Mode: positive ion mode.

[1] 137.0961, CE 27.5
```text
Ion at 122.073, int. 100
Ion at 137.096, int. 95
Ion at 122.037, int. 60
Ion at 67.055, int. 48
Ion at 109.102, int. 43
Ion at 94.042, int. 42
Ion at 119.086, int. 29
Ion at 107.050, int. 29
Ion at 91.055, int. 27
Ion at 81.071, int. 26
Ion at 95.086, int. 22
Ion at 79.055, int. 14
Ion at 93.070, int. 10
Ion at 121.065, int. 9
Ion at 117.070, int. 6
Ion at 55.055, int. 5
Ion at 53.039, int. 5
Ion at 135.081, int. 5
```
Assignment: C9H13O+; most likely C9H12O as [M+H]+. No structure assigned. Confidence 0.97.
Possible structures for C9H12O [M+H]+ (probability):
0.40 Mesitol, Cc1cc(C)c(O)c(C)c1
0.20 2,4,4-trimethylcyclohexa-2,5-dien-1-one, CC1=CC(C)(C)C=CC1=O
0.06 2,3,6-Trimethylphenol, Cc1ccc(C)c(O)c1C
0.05 3,4,5-trimethylphenol, Cc1cc(O)cc(C)c1C
0.04 2,3,5-trimethylphenol, Cc1cc(C)c(C)c(O)c1
0.25 none of these
Fragment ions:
m/z 137.096 C9H13O+ (precursor)
m/z 122.073 C8H10O+•
m/z 121.065 C8H9O+ (CH4 lost)
m/z 119.086 C9H11+ (H2O lost)
m/z 109.102 C8H13+ (CO lost)
m/z 107.050 C7H7O+ (C2H6 lost)
m/z 95.086 C7H11+ (C2H2O lost)
m/z 94.042 C6H6O+•
m/z 93.070 C7H9+ (C2H4O lost)
m/z 91.055 C7H7+ (C2H6O lost)
m/z 81.071 C6H9+ (C3H4O lost)
m/z 79.055 C6H7+ (C3H6O lost)
m/z 67.055 C5H7+ (C4H6O lost)
m/z 55.055 C4H7+ (C5H6O lost)
m/z 53.039 C4H5+ (C5H8O lost)

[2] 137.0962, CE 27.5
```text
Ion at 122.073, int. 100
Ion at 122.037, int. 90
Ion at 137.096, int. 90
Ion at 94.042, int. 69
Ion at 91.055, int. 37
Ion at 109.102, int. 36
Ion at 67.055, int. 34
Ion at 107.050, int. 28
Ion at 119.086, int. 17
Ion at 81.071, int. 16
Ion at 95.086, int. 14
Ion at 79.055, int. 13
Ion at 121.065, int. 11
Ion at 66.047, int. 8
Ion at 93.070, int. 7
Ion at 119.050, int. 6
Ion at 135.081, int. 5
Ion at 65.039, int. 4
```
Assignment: C9H13O+; most likely C9H12O as [M+H]+. No structure assigned. Confidence 0.97.
Possible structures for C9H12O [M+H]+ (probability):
0.40 Mesitol, Cc1cc(C)c(O)c(C)c1
0.20 2,4,4-trimethylcyclohexa-2,5-dien-1-one, CC1=CC(C)(C)C=CC1=O
0.06 2,3,6-Trimethylphenol, Cc1ccc(C)c(O)c1C
0.05 3,4,5-trimethylphenol, Cc1cc(O)cc(C)c1C
0.04 2,3,5-trimethylphenol, Cc1cc(C)c(C)c(O)c1
0.25 none of these
Fragment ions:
m/z 137.096 C9H13O+ (precursor)
m/z 122.073 C8H10O+•
m/z 121.065 C8H9O+ (CH4 lost)
m/z 119.086 C9H11+ (H2O lost)
m/z 109.102 C8H13+ (CO lost)
m/z 107.050 C7H7O+ (C2H6 lost)
m/z 95.086 C7H11+ (C2H2O lost)
m/z 94.042 C6H6O+•
m/z 93.070 C7H9+ (C2H4O lost)
m/z 91.055 C7H7+ (C2H6O lost)
m/z 81.071 C6H9+ (C3H4O lost)
m/z 79.055 C6H7+ (C3H6O lost)
m/z 67.055 C5H7+ (C4H6O lost)
m/z 65.039 C5H5+ (C4H8O lost)

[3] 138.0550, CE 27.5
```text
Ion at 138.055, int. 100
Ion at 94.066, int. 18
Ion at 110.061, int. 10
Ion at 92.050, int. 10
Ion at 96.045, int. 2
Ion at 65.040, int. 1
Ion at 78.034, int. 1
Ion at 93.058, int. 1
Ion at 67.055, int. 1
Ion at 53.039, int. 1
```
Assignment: Ion formula C7H8NO2+; adduct and structure open. Likely class: Pyridines and derivatives. Confidence 1.00.
Fragment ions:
m/z 138.055 C7H8NO2+ (precursor)
m/z 110.061 C6H8NO+ (CO lost)
m/z 96.045 C5H6NO+ (C2H2O lost)
m/z 94.066 C6H8N+ (CO2 lost)
m/z 92.050 C6H6N+ (CH2O2 lost)
m/z 78.034 C5H4N+ (C2H4O2 lost)
m/z 65.040 C5H5+ (C2H3NO2 lost)

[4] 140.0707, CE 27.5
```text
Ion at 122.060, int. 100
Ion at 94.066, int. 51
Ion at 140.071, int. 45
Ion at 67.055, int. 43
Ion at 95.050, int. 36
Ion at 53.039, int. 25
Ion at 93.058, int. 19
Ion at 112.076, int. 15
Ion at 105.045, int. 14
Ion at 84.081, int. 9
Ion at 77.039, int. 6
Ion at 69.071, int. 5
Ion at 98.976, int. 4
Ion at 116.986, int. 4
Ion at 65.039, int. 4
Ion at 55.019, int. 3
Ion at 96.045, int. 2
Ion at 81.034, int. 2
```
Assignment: Ion formula C7H10NO2+; adduct and structure open. Confidence 1.00.
Fragment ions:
m/z 140.071 C7H10NO2+ (precursor)
m/z 122.060 C7H8NO+ (H2O lost)
m/z 112.076 C6H10NO+ (CO lost)
m/z 95.050 C6H7O+ (CH3NO lost)
m/z 94.066 C6H8N+ (CH2O2 lost)
m/z 93.058 C6H7N+•
m/z 84.081 C5H10N+ (C2O2 lost)
m/z 77.039 C6H5+ (CH5NO2 lost)
m/z 69.071 C5H9+ (C2HNO2 lost)
m/z 67.055 C5H7+ (C2H3NO2 lost)
m/z 53.039 C4H5+ (C3H5NO2 lost)

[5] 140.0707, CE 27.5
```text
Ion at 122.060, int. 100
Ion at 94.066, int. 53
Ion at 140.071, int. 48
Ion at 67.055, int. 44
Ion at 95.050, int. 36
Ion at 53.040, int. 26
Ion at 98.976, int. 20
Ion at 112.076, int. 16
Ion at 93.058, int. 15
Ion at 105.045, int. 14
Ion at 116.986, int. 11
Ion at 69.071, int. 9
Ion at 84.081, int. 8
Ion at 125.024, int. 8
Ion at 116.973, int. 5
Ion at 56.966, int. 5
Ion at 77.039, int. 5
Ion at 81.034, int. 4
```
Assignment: Ion formula C7H10NO2+; adduct and structure open. Confidence 1.00.
Fragment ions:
m/z 140.071 C7H10NO2+ (precursor)
m/z 122.060 C7H8NO+ (H2O lost)
m/z 112.076 C6H10NO+ (CO lost)
m/z 95.050 C6H7O+ (CH3NO lost)
m/z 94.066 C6H8N+ (CH2O2 lost)
m/z 93.058 C6H7N+•
m/z 84.081 C5H10N+ (C2O2 lost)
m/z 81.034 C5H5O+ (C2H5NO lost)
m/z 77.039 C6H5+ (CH5NO2 lost)
m/z 69.071 C5H9+ (C2HNO2 lost)
m/z 67.055 C5H7+ (C2H3NO2 lost)
m/z 53.040 C4H5+ (C3H5NO2 lost)

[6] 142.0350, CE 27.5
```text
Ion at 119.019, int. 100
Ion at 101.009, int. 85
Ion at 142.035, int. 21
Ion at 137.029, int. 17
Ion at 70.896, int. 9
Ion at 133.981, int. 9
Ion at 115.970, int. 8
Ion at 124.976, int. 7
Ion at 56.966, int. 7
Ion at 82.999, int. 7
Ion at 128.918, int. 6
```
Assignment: Unknown.

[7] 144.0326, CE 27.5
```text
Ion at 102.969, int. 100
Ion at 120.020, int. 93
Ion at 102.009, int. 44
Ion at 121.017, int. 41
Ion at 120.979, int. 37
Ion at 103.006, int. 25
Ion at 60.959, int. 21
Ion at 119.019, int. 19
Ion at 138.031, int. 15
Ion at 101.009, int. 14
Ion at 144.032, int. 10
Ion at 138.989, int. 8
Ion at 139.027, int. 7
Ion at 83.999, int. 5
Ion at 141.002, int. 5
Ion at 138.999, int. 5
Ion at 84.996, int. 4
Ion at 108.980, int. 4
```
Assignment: Not annotated.

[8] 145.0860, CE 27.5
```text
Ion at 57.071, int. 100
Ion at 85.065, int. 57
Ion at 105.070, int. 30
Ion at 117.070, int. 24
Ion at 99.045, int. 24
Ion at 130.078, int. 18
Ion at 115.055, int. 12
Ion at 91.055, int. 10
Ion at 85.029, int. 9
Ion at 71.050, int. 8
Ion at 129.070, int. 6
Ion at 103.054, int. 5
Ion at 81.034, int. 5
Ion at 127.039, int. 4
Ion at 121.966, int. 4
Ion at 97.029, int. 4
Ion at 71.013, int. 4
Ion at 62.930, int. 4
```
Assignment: C7H13O3+; most likely C7H12O3 as [M+H]+. No structure assigned. Confidence 0.96.
Fragment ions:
m/z 99.045 C5H7O2+ (C2H6O lost)
m/z 97.029 C5H5O2+ (C2H8O lost)
m/z 91.055 C7H7+ (3 H2O lost)
m/z 85.065 C5H9O+ (C2H4O2 lost)
m/z 85.029 C4H5O2+ (C3H8O lost)
m/z 81.034 C5H5O+ (C2H8O2 lost)
m/z 71.050 C4H7O+ (C3H6O2 lost)
m/z 71.013 C3H3O2+ (C4H10O lost)
m/z 57.071 C4H9+ (C3H4O3 lost)

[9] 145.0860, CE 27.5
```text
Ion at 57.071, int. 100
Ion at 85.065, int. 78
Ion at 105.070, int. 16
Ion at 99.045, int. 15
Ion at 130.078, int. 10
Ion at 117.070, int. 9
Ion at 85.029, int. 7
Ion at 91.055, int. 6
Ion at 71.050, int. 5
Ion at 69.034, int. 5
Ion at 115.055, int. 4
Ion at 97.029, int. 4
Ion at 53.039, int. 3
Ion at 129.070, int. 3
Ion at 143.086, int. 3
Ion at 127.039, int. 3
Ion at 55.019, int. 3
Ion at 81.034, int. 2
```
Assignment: C7H13O3+; most likely C7H12O3 as [M+H]+. No structure assigned. Confidence 0.96.
Fragment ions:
m/z 99.045 C5H7O2+ (C2H6O lost)
m/z 97.029 C5H5O2+ (C2H8O lost)
m/z 91.055 C7H7+ (3 H2O lost)
m/z 85.065 C5H9O+ (C2H4O2 lost)
m/z 85.029 C4H5O2+ (C3H8O lost)
m/z 71.050 C4H7O+ (C3H6O2 lost)
m/z 69.034 C4H5O+ (C3H8O2 lost)
m/z 57.071 C4H9+ (C3H4O3 lost)

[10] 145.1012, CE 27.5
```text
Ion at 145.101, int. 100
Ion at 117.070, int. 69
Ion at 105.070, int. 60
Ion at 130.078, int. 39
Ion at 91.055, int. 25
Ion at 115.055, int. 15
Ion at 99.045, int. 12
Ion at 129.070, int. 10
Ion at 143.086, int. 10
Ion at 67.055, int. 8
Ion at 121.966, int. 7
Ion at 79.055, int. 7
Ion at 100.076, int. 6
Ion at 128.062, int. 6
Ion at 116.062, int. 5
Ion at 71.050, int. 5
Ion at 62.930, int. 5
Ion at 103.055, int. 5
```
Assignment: Ion formula C11H13+; adduct and structure open. Confidence 0.99.
Fragment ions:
m/z 145.101 C11H13+ (precursor)
m/z 130.078 C10H10+•
m/z 129.070 C10H9+ (CH4 lost)
m/z 117.070 C9H9+ (C2H4 lost)
m/z 115.055 C9H7+ (C2H6 lost)
m/z 105.070 C8H9+ (C3H4 lost)
m/z 103.055 C8H7+ (C3H6 lost)
m/z 91.055 C7H7+ (C4H6 lost)
m/z 79.055 C6H7+ (C5H6 lost)
m/z 67.055 C5H7+ (C6H6 lost)

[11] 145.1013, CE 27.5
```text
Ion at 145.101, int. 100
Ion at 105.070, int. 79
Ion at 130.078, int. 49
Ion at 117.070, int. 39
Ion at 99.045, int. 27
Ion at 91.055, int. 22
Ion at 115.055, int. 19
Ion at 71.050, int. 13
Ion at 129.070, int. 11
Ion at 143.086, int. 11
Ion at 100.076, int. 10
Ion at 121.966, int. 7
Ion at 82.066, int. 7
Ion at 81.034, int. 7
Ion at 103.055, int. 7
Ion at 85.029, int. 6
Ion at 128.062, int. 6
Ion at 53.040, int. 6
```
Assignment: Ion formula C11H13+; adduct and structure open. Confidence 0.99.
Fragment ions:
m/z 145.101 C11H13+ (precursor)
m/z 130.078 C10H10+•
m/z 129.070 C10H9+ (CH4 lost)
m/z 117.070 C9H9+ (C2H4 lost)
m/z 115.055 C9H7+ (C2H6 lost)
m/z 105.070 C8H9+ (C3H4 lost)
m/z 103.055 C8H7+ (C3H6 lost)
m/z 91.055 C7H7+ (C4H6 lost)
m/z 53.040 C4H5+ (C7H8 lost)

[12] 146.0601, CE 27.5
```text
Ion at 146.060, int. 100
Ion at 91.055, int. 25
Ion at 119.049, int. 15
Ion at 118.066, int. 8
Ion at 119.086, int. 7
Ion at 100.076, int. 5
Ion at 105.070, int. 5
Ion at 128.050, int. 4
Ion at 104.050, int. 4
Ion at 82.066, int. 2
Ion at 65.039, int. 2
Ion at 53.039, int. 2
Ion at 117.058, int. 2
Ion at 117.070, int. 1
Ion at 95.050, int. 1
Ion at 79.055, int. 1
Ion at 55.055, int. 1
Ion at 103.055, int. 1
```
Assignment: Ion formula C9H8NO+; adduct and structure open. Confidence 1.00.
Fragment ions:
m/z 146.060 C9H8NO+ (precursor)
m/z 128.050 C9H6N+ (H2O lost)
m/z 119.049 C8H7O+ (HCN lost)
m/z 118.066 C8H8N+ (CO lost)
m/z 104.050 C7H6N+ (C2H2O lost)
m/z 91.055 C7H7+ (C2HNO lost)
m/z 65.039 C5H5+ (C4H3NO lost)
m/z 53.039 C4H5+ (C5H3NO lost)

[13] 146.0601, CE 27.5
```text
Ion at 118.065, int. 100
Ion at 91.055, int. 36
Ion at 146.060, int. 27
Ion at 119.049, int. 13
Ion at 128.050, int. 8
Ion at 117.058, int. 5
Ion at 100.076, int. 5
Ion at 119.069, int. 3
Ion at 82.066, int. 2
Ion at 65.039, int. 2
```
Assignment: Ion formula C9H8NO+; adduct and structure open. Confidence 1.00.
Fragment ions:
m/z 146.060 C9H8NO+ (precursor)
m/z 128.050 C9H6N+ (H2O lost)
m/z 119.049 C8H7O+ (HCN lost)
m/z 118.065 C8H8N+ (CO lost)
m/z 91.055 C7H7+ (C2HNO lost)

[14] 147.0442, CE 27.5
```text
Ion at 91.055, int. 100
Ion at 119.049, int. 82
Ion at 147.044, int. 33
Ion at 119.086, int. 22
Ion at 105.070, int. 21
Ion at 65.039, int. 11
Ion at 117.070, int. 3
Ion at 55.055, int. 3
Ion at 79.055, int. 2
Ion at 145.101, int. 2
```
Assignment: Ion formula C9H7O2+; adduct and structure open. Confidence 1.00.
Fragment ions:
m/z 147.044 C9H7O2+ (precursor)
m/z 119.049 C8H7O+ (CO lost)
m/z 91.055 C7H7+ (C2O2 lost)
m/z 65.039 C5H5+ (C4H2O2 lost)

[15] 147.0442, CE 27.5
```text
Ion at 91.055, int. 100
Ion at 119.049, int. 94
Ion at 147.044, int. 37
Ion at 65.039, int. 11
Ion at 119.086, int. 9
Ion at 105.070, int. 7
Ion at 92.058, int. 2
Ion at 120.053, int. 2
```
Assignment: Ion formula C9H7O2+; adduct and structure open. Confidence 1.00.
Fragment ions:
m/z 147.044 C9H7O2+ (precursor)
m/z 119.049 C8H7O+ (CO lost)
m/z 91.055 C7H7+ (C2O2 lost)
m/z 65.039 C5H5+ (C4H2O2 lost)

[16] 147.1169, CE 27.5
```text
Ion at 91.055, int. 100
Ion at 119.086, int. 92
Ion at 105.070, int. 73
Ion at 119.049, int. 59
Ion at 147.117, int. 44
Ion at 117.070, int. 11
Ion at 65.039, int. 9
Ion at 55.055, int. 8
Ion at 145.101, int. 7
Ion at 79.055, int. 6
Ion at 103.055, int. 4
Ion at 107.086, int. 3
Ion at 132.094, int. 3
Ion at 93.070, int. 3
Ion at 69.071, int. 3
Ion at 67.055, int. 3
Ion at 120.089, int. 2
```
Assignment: Ion formula C11H15+; adduct and structure open. Confidence 1.00.
Fragment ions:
m/z 147.117 C11H15+ (precursor)
m/z 119.086 C9H11+ (C2H4 lost)
m/z 117.070 C9H9+ (C2H6 lost)
m/z 105.070 C8H9+ (C3H6 lost)
m/z 91.055 C7H7+ (C4H8 lost)
m/z 79.055 C6H7+ (C5H8 lost)
m/z 65.039 C5H5+ (C6H10 lost)
m/z 55.055 C4H7+ (C7H8 lost)

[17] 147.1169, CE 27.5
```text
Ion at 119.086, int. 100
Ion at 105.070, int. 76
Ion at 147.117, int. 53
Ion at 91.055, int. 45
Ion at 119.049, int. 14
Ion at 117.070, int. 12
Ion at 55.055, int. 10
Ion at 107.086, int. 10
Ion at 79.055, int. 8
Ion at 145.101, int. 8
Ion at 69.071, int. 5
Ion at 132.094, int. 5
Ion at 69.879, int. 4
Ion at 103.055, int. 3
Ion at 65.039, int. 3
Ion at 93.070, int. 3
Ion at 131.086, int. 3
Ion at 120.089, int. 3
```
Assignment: Ion formula C11H15+; adduct and structure open. Confidence 1.00.
Fragment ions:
m/z 147.117 C11H15+ (precursor)
m/z 119.086 C9H11+ (C2H4 lost)
m/z 117.070 C9H9+ (C2H6 lost)
m/z 107.086 C8H11+ (C3H4 lost)
m/z 105.070 C8H9+ (C3H6 lost)
m/z 91.055 C7H7+ (C4H8 lost)
m/z 79.055 C6H7+ (C5H8 lost)
m/z 69.071 C5H9+ (C6H6 lost)
m/z 55.055 C4H7+ (C7H8 lost)

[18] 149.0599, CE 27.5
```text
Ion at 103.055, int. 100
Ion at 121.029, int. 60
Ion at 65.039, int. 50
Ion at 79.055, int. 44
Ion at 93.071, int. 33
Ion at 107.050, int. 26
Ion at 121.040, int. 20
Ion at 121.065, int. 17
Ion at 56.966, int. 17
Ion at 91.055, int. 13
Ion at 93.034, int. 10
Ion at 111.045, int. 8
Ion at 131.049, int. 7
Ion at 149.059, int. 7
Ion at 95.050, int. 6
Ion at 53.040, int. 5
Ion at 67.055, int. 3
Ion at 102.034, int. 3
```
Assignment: Ion formula C9H9O2+; adduct and structure open. Confidence 1.00.
Fragment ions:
m/z 149.059 C9H9O2+ (precursor)
m/z 131.049 C9H7O+ (H2O lost)
m/z 121.065 C8H9O+ (CO lost)
m/z 121.029 C7H5O2+ (C2H4 lost)
m/z 111.045 C6H7O2+ (C3H2 lost)
m/z 107.050 C7H7O+ (C2H2O lost)
m/z 103.055 C8H7+ (CH2O2 lost)
m/z 95.050 C6H7O+ (C3H2O lost)
m/z 93.071 C7H9+ (C2O2 lost)
m/z 93.034 C6H5O+ (C3H4O lost)
m/z 91.055 C7H7+ (C2H2O2 lost)
m/z 79.055 C6H7+ (C3H2O2 lost)
m/z 65.039 C5H5+ (C4H4O2 lost)
m/z 53.040 C4H5+ (C5H4O2 lost)

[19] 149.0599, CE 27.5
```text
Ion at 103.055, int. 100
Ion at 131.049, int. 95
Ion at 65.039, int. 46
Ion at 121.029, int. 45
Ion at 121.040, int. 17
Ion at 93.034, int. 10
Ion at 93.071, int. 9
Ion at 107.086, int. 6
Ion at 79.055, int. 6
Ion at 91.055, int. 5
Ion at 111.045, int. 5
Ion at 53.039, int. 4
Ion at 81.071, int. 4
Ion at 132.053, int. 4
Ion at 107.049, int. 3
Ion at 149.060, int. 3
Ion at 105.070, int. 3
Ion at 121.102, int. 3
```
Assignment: Ion formula C9H9O2+; adduct and structure open. Confidence 1.00.
Fragment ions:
m/z 149.060 C9H9O2+ (precursor)
m/z 131.049 C9H7O+ (H2O lost)
m/z 121.029 C7H5O2+ (C2H4 lost)
m/z 111.045 C6H7O2+ (C3H2 lost)
m/z 103.055 C8H7+ (CH2O2 lost)
m/z 93.071 C7H9+ (C2O2 lost)
m/z 93.034 C6H5O+ (C3H4O lost)
m/z 91.055 C7H7+ (C2H2O2 lost)
m/z 79.055 C6H7+ (C3H2O2 lost)
m/z 65.039 C5H5+ (C4H4O2 lost)

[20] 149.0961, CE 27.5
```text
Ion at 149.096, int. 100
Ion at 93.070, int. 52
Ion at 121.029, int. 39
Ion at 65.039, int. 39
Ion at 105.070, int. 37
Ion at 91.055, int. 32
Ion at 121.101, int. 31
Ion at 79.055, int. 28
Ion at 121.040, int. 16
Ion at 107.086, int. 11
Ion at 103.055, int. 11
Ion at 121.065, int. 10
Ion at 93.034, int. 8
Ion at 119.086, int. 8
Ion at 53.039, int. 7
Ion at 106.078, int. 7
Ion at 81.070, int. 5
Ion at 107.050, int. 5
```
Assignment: Ion formula C10H13O+; adduct and structure open. Confidence 1.00.
Fragment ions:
m/z 149.096 C10H13O+ (precursor)
m/z 121.101 C9H13+ (CO lost)
m/z 121.065 C8H9O+ (C2H4 lost)
m/z 119.086 C9H11+ (CH2O lost)
m/z 107.086 C8H11+ (C2H2O lost)
m/z 107.050 C7H7O+ (C3H6 lost)
m/z 106.078 C8H10+•
m/z 105.070 C8H9+ (C2H4O lost)
m/z 103.055 C8H7+ (C2H6O lost)
m/z 93.070 C7H9+ (C3H4O lost)
m/z 93.034 C6H5O+ (C4H8 lost)
m/z 91.055 C7H7+ (C3H6O lost)
m/z 81.070 C6H9+ (C4H4O lost)
m/z 79.055 C6H7+ (C4H6O lost)
m/z 65.039 C5H5+ (C5H8O lost)
m/z 53.039 C4H5+ (C6H8O lost)

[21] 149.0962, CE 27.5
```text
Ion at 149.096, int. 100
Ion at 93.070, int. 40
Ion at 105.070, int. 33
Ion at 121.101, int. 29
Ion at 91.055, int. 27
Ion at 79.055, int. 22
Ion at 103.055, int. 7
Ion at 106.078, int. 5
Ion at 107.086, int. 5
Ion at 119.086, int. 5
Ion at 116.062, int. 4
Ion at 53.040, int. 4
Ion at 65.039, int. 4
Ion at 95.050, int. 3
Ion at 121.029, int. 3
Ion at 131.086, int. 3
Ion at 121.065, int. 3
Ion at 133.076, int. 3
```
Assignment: Ion formula C10H13O+; adduct and structure open. Confidence 1.00.
Fragment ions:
m/z 149.096 C10H13O+ (precursor)
m/z 131.086 C10H11+ (H2O lost)
m/z 121.101 C9H13+ (CO lost)
m/z 121.065 C8H9O+ (C2H4 lost)
m/z 119.086 C9H11+ (CH2O lost)
m/z 116.062 C9H8+•
m/z 107.086 C8H11+ (C2H2O lost)
m/z 106.078 C8H10+•
m/z 105.070 C8H9+ (C2H4O lost)
m/z 103.055 C8H7+ (C2H6O lost)
m/z 95.050 C6H7O+ (C4H6 lost)
m/z 93.070 C7H9+ (C3H4O lost)
m/z 91.055 C7H7+ (C3H6O lost)
m/z 79.055 C6H7+ (C4H6O lost)
m/z 65.039 C5H5+ (C5H8O lost)
m/z 53.040 C4H5+ (C6H8O lost)

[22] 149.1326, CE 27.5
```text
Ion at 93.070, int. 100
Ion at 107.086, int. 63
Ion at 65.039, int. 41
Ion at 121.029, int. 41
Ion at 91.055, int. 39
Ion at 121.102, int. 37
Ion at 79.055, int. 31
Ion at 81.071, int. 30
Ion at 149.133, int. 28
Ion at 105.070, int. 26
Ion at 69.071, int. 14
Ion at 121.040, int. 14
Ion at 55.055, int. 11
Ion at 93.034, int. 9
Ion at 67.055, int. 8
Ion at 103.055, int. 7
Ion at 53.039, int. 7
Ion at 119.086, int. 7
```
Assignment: Ion formula C11H17+; adduct and structure open. Confidence 1.00.
Fragment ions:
m/z 149.133 C11H17+ (precursor)
m/z 121.102 C9H13+ (C2H4 lost)
m/z 119.086 C9H11+ (C2H6 lost)
m/z 107.086 C8H11+ (C3H6 lost)
m/z 105.070 C8H9+ (C3H8 lost)
m/z 93.070 C7H9+ (C4H8 lost)
m/z 91.055 C7H7+ (C4H10 lost)
m/z 81.071 C6H9+ (C5H8 lost)
m/z 79.055 C6H7+ (C5H10 lost)
m/z 69.071 C5H9+ (C6H8 lost)
m/z 67.055 C5H7+ (C6H10 lost)
m/z 65.039 C5H5+ (C6H12 lost)
m/z 55.055 C4H7+ (C7H10 lost)
m/z 53.039 C4H5+ (C7H12 lost)

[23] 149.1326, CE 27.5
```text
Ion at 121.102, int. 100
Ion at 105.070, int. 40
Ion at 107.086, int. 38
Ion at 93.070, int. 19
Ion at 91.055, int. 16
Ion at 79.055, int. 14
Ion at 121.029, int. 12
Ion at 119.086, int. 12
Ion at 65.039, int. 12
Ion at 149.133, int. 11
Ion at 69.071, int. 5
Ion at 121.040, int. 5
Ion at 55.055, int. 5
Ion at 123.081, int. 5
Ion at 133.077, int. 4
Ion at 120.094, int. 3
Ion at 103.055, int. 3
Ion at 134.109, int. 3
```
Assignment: Ion formula C11H17+; adduct and structure open. Confidence 1.00.
Fragment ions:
m/z 149.133 C11H17+ (precursor)
m/z 121.102 C9H13+ (C2H4 lost)
m/z 119.086 C9H11+ (C2H6 lost)
m/z 107.086 C8H11+ (C3H6 lost)
m/z 105.070 C8H9+ (C3H8 lost)
m/z 93.070 C7H9+ (C4H8 lost)
m/z 91.055 C7H7+ (C4H10 lost)
m/z 79.055 C6H7+ (C5H10 lost)
m/z 69.071 C5H9+ (C6H8 lost)
m/z 65.039 C5H5+ (C6H12 lost)
m/z 55.055 C4H7+ (C7H10 lost)

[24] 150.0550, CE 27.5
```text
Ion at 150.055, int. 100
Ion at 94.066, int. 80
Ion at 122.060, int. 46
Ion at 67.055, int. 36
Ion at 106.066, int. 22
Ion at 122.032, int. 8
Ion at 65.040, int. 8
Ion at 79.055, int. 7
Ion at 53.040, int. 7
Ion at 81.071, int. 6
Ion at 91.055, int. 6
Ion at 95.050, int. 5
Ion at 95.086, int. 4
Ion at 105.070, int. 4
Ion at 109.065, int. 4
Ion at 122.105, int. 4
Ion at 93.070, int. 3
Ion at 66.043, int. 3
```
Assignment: Pyridoxal, C8H9NO3, [M+H-H2O]+, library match (level 2). SMILES Cc1ncc(CO)c(C=O)c1O. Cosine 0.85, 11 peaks.
Fragment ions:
m/z 150.055 C8H8NO2+ (precursor)
m/z 122.060 C7H8NO+ (CO lost)
m/z 106.066 C7H8N+ (CO2 lost)
m/z 95.050 C6H7O+ (C2HNO lost)
m/z 94.066 C6H8N+ (C2O2 lost)
m/z 79.055 C6H7+ (C2HNO2 lost)
m/z 67.055 C5H7+ (C3HNO2 lost)
m/z 65.040 C5H5+ (C3H3NO2 lost)
m/z 53.040 C4H5+ (C4H3NO2 lost)

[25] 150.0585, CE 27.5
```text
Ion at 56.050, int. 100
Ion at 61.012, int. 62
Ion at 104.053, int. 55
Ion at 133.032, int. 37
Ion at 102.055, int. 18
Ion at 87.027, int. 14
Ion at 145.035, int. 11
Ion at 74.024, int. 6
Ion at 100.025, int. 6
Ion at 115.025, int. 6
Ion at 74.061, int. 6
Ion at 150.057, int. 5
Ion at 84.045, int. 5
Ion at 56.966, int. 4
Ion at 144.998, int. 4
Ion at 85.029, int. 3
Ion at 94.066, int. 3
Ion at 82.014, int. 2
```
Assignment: Methionine, CSCCC(N)C(=O)O; C5H11NO2S, [M+H]+. No standard was run. Confidence 0.91.
Possible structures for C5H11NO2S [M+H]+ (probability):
0.91 Methionine, CSCCC(N)C(=O)O
0.09 none of these
Fragment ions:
m/z 133.032 C5H9O2S+ (NH3 lost)
m/z 104.053 C4H10NS+ (CH2O2 lost)
m/z 102.055 C4H8NO2+ (CH4S lost)
m/z 87.027 C4H7S+ (CH5NO2 lost)
m/z 84.045 C4H6NO+ (CH6OS lost)
m/z 74.061 C3H8NO+ (C2H4OS lost)
m/z 74.024 C2H4NO2+ (C3H8S lost)
m/z 61.012 C2H5S+ (C3H7NO2 lost)
m/z 56.050 C3H6N+ (C2H6O2S lost)

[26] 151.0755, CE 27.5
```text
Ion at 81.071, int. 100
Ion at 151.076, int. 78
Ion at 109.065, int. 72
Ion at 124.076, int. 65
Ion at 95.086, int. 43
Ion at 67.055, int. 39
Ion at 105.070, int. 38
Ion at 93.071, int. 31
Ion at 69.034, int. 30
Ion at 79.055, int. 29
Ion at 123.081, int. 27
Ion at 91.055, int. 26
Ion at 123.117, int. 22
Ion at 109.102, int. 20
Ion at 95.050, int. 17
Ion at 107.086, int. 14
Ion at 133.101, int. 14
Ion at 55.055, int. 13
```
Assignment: Ion formula C9H11O2+; adduct and structure open. Confidence 1.00.
Fragment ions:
m/z 151.076 C9H11O2+ (precursor)
m/z 123.081 C8H11O+ (CO lost)
m/z 109.065 C7H9O+ (C2H2O lost)
m/z 107.086 C8H11+ (CO2 lost)
m/z 105.070 C8H9+ (CH2O2 lost)
m/z 95.086 C7H11+ (C2O2 lost)
m/z 95.050 C6H7O+ (C3H4O lost)
m/z 93.071 C7H9+ (C2H2O2 lost)
m/z 91.055 C7H7+ (C2H4O2 lost)
m/z 81.071 C6H9+ (C3H2O2 lost)
m/z 79.055 C6H7+ (C3H4O2 lost)
m/z 69.034 C4H5O+ (C5H6O lost)
m/z 67.055 C5H7+ (C4H4O2 lost)
m/z 55.055 C4H7+ (C5H4O2 lost)

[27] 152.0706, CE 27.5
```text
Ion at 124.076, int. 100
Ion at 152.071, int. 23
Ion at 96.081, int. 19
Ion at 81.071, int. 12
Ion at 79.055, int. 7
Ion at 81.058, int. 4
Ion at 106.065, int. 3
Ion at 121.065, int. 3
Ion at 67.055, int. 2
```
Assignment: Ion formula C8H10NO2+; adduct and structure open. Confidence 1.00.
Fragment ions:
m/z 152.071 C8H10NO2+ (precursor)
m/z 124.076 C7H10NO+ (CO lost)
m/z 96.081 C6H10N+ (C2O2 lost)
m/z 81.071 C6H9+ (C2HNO2 lost)
m/z 79.055 C6H7+ (C2H3NO2 lost)

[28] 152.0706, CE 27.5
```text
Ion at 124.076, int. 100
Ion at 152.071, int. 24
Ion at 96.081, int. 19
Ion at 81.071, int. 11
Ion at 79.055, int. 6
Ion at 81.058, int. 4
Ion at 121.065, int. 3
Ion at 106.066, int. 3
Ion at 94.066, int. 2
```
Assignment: Ion formula C8H10NO2+; adduct and structure open. Confidence 1.00.
Fragment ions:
m/z 152.071 C8H10NO2+ (precursor)
m/z 124.076 C7H10NO+ (CO lost)
m/z 96.081 C6H10N+ (C2O2 lost)
m/z 81.071 C6H9+ (C2HNO2 lost)
m/z 79.055 C6H7+ (C2H3NO2 lost)

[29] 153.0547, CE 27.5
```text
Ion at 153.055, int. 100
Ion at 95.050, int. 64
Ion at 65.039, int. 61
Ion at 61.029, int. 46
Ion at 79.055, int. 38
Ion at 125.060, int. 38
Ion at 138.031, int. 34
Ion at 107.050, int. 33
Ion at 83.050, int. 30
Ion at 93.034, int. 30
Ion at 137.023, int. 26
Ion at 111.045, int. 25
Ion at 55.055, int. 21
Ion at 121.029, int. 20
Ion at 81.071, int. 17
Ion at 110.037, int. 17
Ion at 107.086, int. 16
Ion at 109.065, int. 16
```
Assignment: Ion formula C8H9O3+; adduct and structure open. Confidence 0.99.
Fragment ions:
m/z 153.055 C8H9O3+ (precursor)
m/z 138.031 C7H6O3+•
m/z 137.023 C7H5O3+ (CH4 lost)
m/z 125.060 C7H9O2+ (CO lost)
m/z 121.029 C7H5O2+ (CH4O lost)
m/z 111.045 C6H7O2+ (C2H2O lost)
m/z 110.037 C6H6O2+•
m/z 109.065 C7H9O+ (CO2 lost)
m/z 107.050 C7H7O+ (CH2O2 lost)
m/z 95.050 C6H7O+ (C2H2O2 lost)
m/z 93.034 C6H5O+ (C2H4O2 lost)
m/z 83.050 C5H7O+ (C3H2O2 lost)
m/z 81.071 C6H9+ (C2O3 lost)
m/z 79.055 C6H7+ (C2H2O3 lost)
m/z 65.039 C5H5+ (C3H4O3 lost)
m/z 61.029 C2H5O2+ (C6H4O lost)
m/z 55.055 C4H7+ (C4H2O3 lost)

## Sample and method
Organism listed for the study: Bletilla striata
Mass spectrometer: Q Exactive
Study: Reference metabolome of Bletilla striata, several tissues, redundant spectra removed
